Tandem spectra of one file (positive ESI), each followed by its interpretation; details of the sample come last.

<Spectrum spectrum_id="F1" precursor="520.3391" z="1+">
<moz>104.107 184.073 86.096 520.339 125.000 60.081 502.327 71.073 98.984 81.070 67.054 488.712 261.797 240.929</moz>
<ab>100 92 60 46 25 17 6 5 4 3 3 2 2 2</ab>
<annotation>"C5H14NO+" "C5H15NO4P+" "C5H12N+" "precursor" "C2H6O4P+" "C3H10N+" "" "" "" "" "" "" "" ""</annotation>
</Spectrum>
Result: Fragments are those of a lysophosphatidylcholine. Mass fits LPC 18:2, C26H50NO7P, as [M+H]+. tR 443 s.

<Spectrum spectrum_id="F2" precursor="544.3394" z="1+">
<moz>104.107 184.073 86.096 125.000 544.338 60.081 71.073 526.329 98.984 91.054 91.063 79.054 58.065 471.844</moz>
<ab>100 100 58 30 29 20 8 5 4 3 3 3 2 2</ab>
<annotation>"C5H14NO+" "C5H15NO4P+" "C5H12N+" "C2H6O4P+" "precursor" "C3H10N+" "" "C28H49NO6P+ loss of H2O" "" "" "" "" "" ""</annotation>
</Spectrum>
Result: lysophosphatidylcholine; LPC 20:4; C28H50NO7P; [M+H]+. Double-bond position and branching are not determined. tR 438 s.

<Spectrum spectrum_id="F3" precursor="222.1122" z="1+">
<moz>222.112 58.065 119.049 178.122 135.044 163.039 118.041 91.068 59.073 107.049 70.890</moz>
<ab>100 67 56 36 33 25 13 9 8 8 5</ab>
<annotation>"precursor" "C3H8N+" "C8H7O+" "C11H16NO+ loss of CO2" "C8H7O2+ loss of C4H9NO" "C9H7O3+ loss of C3H9N" "C8H6O+•" "" "" "C7H7O+" ""</annotation>
</Spectrum>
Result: Ion formula C12H16NO3+; adduct and structure open. tR 412 s.

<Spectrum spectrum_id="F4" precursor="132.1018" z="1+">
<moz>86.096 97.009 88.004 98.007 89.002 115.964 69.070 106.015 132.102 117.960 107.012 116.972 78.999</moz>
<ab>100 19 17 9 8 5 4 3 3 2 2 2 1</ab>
<annotation>"C5H12N+ loss of CH2O2" "" "" "" "" "" "" "" "precursor" "" "" "" ""</annotation>
</Spectrum>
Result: Ion C6H14NO2+, likely [M+H]+ of C6H13NO2; structure open. Likely class: Carboxylic acids and derivatives. tR 427 s.
Structure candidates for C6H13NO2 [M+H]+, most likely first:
Leucine, CC(C)CC(N)C(=O)O, p=13%
Isoleucine, CCC(C)C(N)C(=O)O, p=6%
Norleucine, CCCCC(N)C(=O)O, p=4%
not listed, p=77%

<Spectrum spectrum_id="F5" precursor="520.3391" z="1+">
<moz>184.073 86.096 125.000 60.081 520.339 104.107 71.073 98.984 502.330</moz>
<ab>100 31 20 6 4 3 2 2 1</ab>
<annotation>"C5H15NO4P+" "C5H12N+" "C2H6O4P+" "C3H10N+" "precursor" "" "" "" ""</annotation>
</Spectrum>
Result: lysophosphatidylcholine; LPC 18:2; C26H50NO7P; [M+H]+. tR 432 s.

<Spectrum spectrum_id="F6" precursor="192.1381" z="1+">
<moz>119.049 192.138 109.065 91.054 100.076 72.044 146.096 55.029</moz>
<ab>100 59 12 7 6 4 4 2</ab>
<annotation>"C8H7O+ from *C(=O)c1cccc(C)c1" "precursor" "C7H9O+ loss of C5H9N" "C7H7+ from *c1cccc(C)c1" "C5H10NO+ from *C(=O)N(CC)CC" "C3H6NO+" "" ""</annotation>
</Spectrum>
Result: DEET, C12H17NO, [M+H]+, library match (level 2). SMILES CCN(CC)C(=O)c1cccc(C)c1. Compound class: Benzene and substituted derivatives. tR 445 s.

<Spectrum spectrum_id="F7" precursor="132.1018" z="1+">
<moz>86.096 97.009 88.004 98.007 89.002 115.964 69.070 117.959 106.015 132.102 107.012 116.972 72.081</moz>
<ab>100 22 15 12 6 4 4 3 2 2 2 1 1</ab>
<annotation>"C5H12N+ loss of CH2O2" "" "" "" "" "" "" "" "" "precursor" "" "" ""</annotation>
</Spectrum>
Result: Ion C6H14NO2+, likely [M+H]+ of C6H13NO2; structure open. Likely class: Carboxylic acids and derivatives. tR 442 s.
Structure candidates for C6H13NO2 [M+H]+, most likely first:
Leucine, CC(C)CC(N)C(=O)O, p=13%
Isoleucine, CCC(C)C(N)C(=O)O, p=6%
Norleucine, CCCCC(N)C(=O)O, p=4%
not listed, p=77%

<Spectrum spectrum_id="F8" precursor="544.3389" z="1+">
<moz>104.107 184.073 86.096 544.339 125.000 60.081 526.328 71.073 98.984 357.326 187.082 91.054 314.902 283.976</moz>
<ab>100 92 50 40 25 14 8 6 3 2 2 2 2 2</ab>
<annotation>"C5H14NO+" "C5H15NO4P+" "C5H12N+" "precursor" "C2H6O4P+" "C3H10N+" "C28H49NO6P+ loss of H2O" "" "" "" "" "" "" ""</annotation>
</Spectrum>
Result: Fragments are those of a lysophosphatidylcholine. Mass fits LPC 20:4, C28H50NO7P, as [M+H]+. tR 442 s.

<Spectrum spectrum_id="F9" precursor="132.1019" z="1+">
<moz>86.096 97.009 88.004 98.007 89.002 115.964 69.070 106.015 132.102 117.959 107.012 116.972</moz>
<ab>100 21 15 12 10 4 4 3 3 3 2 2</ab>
<annotation>"C5H12N+ loss of CH2O2" "" "" "" "" "" "" "" "precursor" "" "" ""</annotation>
</Spectrum>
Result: Ion C6H14NO2+, likely [M+H]+ of C6H13NO2; structure open. Likely class: Carboxylic acids and derivatives. tR 438 s.
Structure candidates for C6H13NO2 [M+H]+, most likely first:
Leucine, CC(C)CC(N)C(=O)O, p=13%
Isoleucine, CCC(C)C(N)C(=O)O, p=6%
Norleucine, CCCCC(N)C(=O)O, p=4%
not listed, p=77%

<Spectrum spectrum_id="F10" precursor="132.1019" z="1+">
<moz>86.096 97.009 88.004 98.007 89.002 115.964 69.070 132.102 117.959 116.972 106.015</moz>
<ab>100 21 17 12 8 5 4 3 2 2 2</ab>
<annotation>"C5H12N+ loss of CH2O2" "" "" "" "" "" "" "precursor" "" "" ""</annotation>
</Spectrum>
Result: Ion C6H14NO2+, likely [M+H]+ of C6H13NO2; structure open. Likely class: Carboxylic acids and derivatives. tR 423 s.
Structure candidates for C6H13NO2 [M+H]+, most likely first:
Leucine, CC(C)CC(N)C(=O)O, p=13%
Isoleucine, CCC(C)C(N)C(=O)O, p=6%
Norleucine, CCCCC(N)C(=O)O, p=4%
not listed, p=77%

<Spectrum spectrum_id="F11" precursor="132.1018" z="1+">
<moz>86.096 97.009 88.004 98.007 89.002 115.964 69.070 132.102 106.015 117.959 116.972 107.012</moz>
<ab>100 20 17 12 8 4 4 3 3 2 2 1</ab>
<annotation>"C5H12N+ loss of CH2O2" "" "" "" "" "" "" "precursor" "" "" "" ""</annotation>
</Spectrum>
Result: Ion C6H14NO2+, likely [M+H]+ of C6H13NO2; structure open. Likely class: Carboxylic acids and derivatives. tR 435 s.
Structure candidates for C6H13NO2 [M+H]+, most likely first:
Leucine, CC(C)CC(N)C(=O)O, p=13%
Isoleucine, CCC(C)C(N)C(=O)O, p=6%
Norleucine, CCCCC(N)C(=O)O, p=4%
not listed, p=77%

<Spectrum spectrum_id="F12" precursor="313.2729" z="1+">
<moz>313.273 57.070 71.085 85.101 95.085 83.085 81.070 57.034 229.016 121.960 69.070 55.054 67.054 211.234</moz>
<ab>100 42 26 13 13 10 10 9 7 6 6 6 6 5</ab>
<annotation>"precursor" "C4H9+" "C5H11+" "C6H13+" "C7H11+" "C6H11+" "C6H9+" "C3H5O+" "" "" "C5H9+" "C4H7+" "C5H7+" ""</annotation>
</Spectrum>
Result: Ion formula C19H37O3+; adduct and structure open. Likely class: Glycerolipids. tR 434 s.

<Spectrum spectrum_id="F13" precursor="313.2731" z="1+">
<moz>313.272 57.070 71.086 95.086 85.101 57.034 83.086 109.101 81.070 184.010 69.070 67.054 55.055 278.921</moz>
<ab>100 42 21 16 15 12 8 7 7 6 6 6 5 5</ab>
<annotation>"precursor" "C4H9+" "C5H11+" "C7H11+" "C6H13+" "C3H5O+" "C6H11+" "C8H13+" "C6H9+" "" "C5H9+" "C5H7+" "C4H7+" ""</annotation>
</Spectrum>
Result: Ion formula C19H37O3+; adduct and structure open. Likely class: Glycerolipids. May be an in-source fragment. tR 446 s.

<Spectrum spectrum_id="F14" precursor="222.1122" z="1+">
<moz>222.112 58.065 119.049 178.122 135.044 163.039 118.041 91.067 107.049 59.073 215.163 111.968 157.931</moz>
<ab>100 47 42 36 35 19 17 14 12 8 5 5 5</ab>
<annotation>"precursor" "C3H8N+" "C8H7O+" "C11H16NO+ loss of CO2" "C8H7O2+ loss of C4H9NO" "C9H7O3+ loss of C3H9N" "C8H6O+•" "" "C7H7O+" "" "" "" ""</annotation>
</Spectrum>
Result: Ion formula C12H16NO3+; adduct and structure open. tR 429 s.

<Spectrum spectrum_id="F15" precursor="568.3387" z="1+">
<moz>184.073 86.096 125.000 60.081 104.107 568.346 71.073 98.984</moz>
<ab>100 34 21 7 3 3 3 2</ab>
<annotation>"C5H15NO4P+" "C5H12N+" "C2H6O4P+" "C3H10N+" "" "" "" ""</annotation>
</Spectrum>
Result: Level 3: LPC 22:6 | C30H50NO7P | [M+H]+. tR 433 s.

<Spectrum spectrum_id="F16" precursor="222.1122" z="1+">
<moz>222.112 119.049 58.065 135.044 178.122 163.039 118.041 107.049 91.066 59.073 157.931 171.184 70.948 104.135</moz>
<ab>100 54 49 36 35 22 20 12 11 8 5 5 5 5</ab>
<annotation>"precursor" "C8H7O+" "C3H8N+" "C8H7O2+ loss of C4H9NO" "C11H16NO+ loss of CO2" "C9H7O3+ loss of C3H9N" "C8H6O+•" "C7H7O+" "" "" "" "" "" ""</annotation>
</Spectrum>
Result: Ion formula C12H16NO3+; adduct and structure open. tR 442 s.

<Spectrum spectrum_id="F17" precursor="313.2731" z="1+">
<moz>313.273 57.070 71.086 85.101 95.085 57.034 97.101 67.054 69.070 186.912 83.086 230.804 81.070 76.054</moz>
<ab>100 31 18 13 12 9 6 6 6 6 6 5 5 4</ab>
<annotation>"precursor" "C4H9+" "C5H11+" "C6H13+" "C7H11+" "C3H5O+" "C7H13+" "C5H7+" "C5H9+" "" "C6H11+" "" "C6H9+" ""</annotation>
</Spectrum>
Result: Ion formula C19H37O3+; adduct and structure open. Likely class: Glycerolipids. May be an in-source fragment. tR 442 s.

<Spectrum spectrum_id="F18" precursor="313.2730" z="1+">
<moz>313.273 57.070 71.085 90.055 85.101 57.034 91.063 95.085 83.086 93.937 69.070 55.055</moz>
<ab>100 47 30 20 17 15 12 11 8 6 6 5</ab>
<annotation>"precursor" "C4H9+" "C5H11+" "" "C6H13+" "C3H5O+" "" "C7H11+" "C6H11+" "" "C5H9+" "C4H7+"</annotation>
</Spectrum>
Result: Ion formula C19H37O3+; adduct and structure open. tR 437 s.

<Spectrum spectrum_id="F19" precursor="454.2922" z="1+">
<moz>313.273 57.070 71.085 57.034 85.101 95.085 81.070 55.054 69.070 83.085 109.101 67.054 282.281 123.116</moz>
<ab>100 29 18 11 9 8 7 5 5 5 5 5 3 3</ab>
<annotation>"C19H37O3+" "C4H9+" "C5H11+" "C3H5O+" "C6H13+" "C7H11+" "C6H9+" "C4H7+" "C5H9+" "C6H11+" "C8H13+" "C5H7+" "" ""</annotation>
</Spectrum>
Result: lysophosphatidylethanolamine; LPE 16:0; C21H44NO7P; [M+H]+. The spectrum gives chain length, not branching or attachment site. tR 446 s.

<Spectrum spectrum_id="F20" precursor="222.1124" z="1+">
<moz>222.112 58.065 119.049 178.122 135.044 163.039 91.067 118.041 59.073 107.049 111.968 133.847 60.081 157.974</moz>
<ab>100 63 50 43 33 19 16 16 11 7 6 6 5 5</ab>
<annotation>"precursor" "C3H8N+" "C8H7O+" "C11H16NO+ loss of CO2" "C8H7O2+ loss of C4H9NO" "C9H7O3+ loss of C3H9N" "" "C8H6O+•" "" "C7H7O+" "" "" "C3H10N+" ""</annotation>
</Spectrum>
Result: Ion formula C12H16NO3+; adduct and structure open. tR 421 s.

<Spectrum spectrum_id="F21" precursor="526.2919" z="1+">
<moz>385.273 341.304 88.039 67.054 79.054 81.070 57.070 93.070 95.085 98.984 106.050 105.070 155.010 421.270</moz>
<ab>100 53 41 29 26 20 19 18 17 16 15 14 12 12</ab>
<annotation>"C25H37O3+" "C21H41O3+" "C3H6NO2+" "C5H7+" "C6H7+" "C6H9+" "C4H9+" "C7H9+" "C7H11+" "H4O4P+" "C3H8NO3+" "C8H9+" "C3H8O5P+" "C21H42O6P+"</annotation>
</Spectrum>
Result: Lipid: LPE 22:6 (C27H44NO7P, [M+H]+). The chain is known only by its carbons and double bonds. tR 431 s.

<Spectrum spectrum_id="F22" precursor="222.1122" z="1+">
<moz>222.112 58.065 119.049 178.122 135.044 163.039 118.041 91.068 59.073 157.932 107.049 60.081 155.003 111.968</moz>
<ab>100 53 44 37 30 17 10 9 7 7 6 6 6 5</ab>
<annotation>"precursor" "C3H8N+" "C8H7O+" "C11H16NO+ loss of CO2" "C8H7O2+ loss of C4H9NO" "C9H7O3+ loss of C3H9N" "C8H6O+•" "" "" "" "C7H7O+" "C3H10N+" "" ""</annotation>
</Spectrum>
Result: Ion formula C12H16NO3+; adduct and structure open. tR 425 s.

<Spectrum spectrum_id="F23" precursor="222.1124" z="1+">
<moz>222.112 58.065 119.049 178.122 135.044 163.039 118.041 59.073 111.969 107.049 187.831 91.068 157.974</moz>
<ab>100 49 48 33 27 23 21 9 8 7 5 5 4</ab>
<annotation>"precursor" "C3H8N+" "C8H7O+" "C11H16NO+ loss of CO2" "C8H7O2+ loss of C4H9NO" "C9H7O3+ loss of C3H9N" "C8H6O+•" "" "" "C7H7O+" "" "" ""</annotation>
</Spectrum>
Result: Ion formula C12H16NO3+; adduct and structure open. tR 417 s.

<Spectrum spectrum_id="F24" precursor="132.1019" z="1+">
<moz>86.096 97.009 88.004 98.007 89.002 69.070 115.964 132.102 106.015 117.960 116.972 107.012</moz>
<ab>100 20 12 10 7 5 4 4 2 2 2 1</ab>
<annotation>"C5H12N+ loss of CH2O2" "" "" "" "" "C5H9+ loss of CH5NO2" "" "precursor" "" "" "" ""</annotation>
</Spectrum>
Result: Ion C6H14NO2+, likely [M+H]+ of C6H13NO2; structure open. Likely class: Carboxylic acids and derivatives. tR 420 s.
Structure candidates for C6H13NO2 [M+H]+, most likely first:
Leucine, CC(C)CC(N)C(=O)O, p=13%
Isoleucine, CCC(C)C(N)C(=O)O, p=6%
Norleucine, CCCCC(N)C(=O)O, p=4%
not listed, p=77%

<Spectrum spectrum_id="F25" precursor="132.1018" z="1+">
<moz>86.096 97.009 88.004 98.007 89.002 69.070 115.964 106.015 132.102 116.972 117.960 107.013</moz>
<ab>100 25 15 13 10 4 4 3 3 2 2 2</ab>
<annotation>"C5H12N+ loss of CH2O2" "" "" "" "" "C5H9+ loss of CH5NO2" "" "" "precursor" "" "" ""</annotation>
</Spectrum>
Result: Ion C6H14NO2+, likely [M+H]+ of C6H13NO2; structure open. Likely class: Carboxylic acids and derivatives. tR 431 s.
Structure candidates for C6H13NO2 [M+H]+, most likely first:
Leucine, CC(C)CC(N)C(=O)O, p=13%
Isoleucine, CCC(C)C(N)C(=O)O, p=6%
Norleucine, CCCCC(N)C(=O)O, p=4%
not listed, p=77%

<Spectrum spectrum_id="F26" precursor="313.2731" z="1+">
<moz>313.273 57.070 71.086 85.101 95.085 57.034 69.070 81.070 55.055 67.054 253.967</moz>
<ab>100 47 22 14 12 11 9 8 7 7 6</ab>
<annotation>"precursor" "C4H9+" "C5H11+" "C6H13+" "C7H11+" "C3H5O+" "C5H9+" "C6H9+" "C4H7+" "C5H7+" ""</annotation>
</Spectrum>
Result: Ion formula C19H37O3+; adduct and structure open. Likely class: Glycerolipids. tR 425 s.

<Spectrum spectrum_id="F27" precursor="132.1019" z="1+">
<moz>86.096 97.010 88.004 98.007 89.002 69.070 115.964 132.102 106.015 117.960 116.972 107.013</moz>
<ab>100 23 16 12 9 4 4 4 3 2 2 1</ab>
<annotation>"C5H12N+ loss of CH2O2" "" "" "" "" "C5H9+ loss of CH5NO2" "" "precursor" "" "" "" ""</annotation>
</Spectrum>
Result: Ion C6H14NO2+, likely [M+H]+ of C6H13NO2; structure open. Likely class: Carboxylic acids and derivatives. tR 416 s.
Structure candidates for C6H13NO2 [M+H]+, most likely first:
Leucine, CC(C)CC(N)C(=O)O, p=13%
Isoleucine, CCC(C)C(N)C(=O)O, p=6%
Norleucine, CCCCC(N)C(=O)O, p=4%
not listed, p=77%

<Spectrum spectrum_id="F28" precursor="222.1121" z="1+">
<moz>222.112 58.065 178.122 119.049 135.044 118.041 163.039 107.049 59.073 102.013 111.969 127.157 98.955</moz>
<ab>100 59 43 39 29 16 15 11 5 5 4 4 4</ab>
<annotation>"precursor" "C3H8N+" "C11H16NO+ loss of CO2" "C8H7O+" "C8H7O2+ loss of C4H9NO" "C8H6O+•" "C9H7O3+ loss of C3H9N" "C7H7O+" "" "" "" "" ""</annotation>
</Spectrum>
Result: Ion formula C12H16NO3+; adduct and structure open. tR 434 s.

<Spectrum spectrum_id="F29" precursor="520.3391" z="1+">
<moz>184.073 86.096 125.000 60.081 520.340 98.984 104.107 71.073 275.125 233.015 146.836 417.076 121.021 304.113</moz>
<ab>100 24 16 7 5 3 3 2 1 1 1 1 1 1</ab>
<annotation>"C5H15NO4P+" "C5H12N+" "C2H6O4P+" "C3H10N+" "precursor" "" "" "" "" "" "" "" "" ""</annotation>
</Spectrum>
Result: Lipid: LPC 18:2 (C26H50NO7P, [M+H]+). tR 436 s.

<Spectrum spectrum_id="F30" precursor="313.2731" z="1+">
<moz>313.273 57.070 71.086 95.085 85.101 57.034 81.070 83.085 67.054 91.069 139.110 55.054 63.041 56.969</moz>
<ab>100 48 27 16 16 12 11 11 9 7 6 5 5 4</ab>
<annotation>"precursor" "C4H9+" "C5H11+" "C7H11+" "C6H13+" "C3H5O+" "C6H9+" "C6H11+" "C5H7+" "" "" "C4H7+" "" ""</annotation>
</Spectrum>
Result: Ion formula C19H37O3+; adduct and structure open. Likely class: Glycerolipids. tR 429 s.

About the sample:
Organism: Mus musculus
Instrument: Q Exactive
Run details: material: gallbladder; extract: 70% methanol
Project: BAAT knockout mouse metabolome
